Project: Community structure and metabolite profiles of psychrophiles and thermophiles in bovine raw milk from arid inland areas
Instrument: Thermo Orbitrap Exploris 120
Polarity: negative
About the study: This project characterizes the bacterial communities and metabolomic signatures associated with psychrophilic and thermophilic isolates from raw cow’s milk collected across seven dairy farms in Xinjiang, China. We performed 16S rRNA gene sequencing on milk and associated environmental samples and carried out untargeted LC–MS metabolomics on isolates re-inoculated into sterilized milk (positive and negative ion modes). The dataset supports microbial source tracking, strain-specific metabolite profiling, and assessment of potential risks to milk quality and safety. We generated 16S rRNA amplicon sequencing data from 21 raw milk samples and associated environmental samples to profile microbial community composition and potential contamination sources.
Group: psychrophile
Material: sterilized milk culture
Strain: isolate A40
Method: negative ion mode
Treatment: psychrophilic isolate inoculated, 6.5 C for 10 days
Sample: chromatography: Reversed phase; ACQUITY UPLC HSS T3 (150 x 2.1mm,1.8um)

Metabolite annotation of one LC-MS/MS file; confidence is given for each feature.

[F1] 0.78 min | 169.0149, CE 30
45.9710 8
125.0250 100 C6H5O3-
136.1610 8
169.0154 59 C7H5O5- precursor
Assignment: Ion C7H5O5-, likely [M-H]- of C7H6O5; structure open. Confidence 0.96.
Structure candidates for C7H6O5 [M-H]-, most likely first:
  Phloroglucinol carboxylic acid, O=C(O)c1c(O)cc(O)cc1O (0.15)
  Gallic acid, O=C(O)c1cc(O)c(O)c(O)c1 (0.13)
  5-hydroxy-2-methyl-4-oxopyran-3-carboxylic acid, Cc1occ(O)c(=O)c1C(=O)O (0.03)
  not listed (0.69)

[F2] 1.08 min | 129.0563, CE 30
44.9985 18 CHO2-
57.0349 41 C3H5O-
59.0141 100 C2H3O2-
61.9888 10
71.0143 8 C3H3O2-
85.0300 22 C4H5O2-
85.0665 31 C5H9O-
101.0252 4 C4H5O3-
110.0020 4
111.0458 10 C6H7O2-
129.0564 92 C6H9O3- precursor
Assignment: The ion is C6H9O3-. Confidence 1.00.

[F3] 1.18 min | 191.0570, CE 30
57.0351 5 C3H5O-
62.8888 4
85.0297 18 C4H5O2-
89.0250 11 C3H5O3-
101.0249 37 C4H5O3-
103.0404 10 C4H7O3-
104.0965 4
127.0406 4
129.0199 74 C5H5O4-
129.0560 38 C6H9O3-
145.0519 8 C6H9O4-
147.0307 16 C5H7O5-
173.0463 100 C7H9O5-
191.0569 71 C7H11O6- precursor
Assignment: The ion is C7H11O6-. Confidence 1.00.
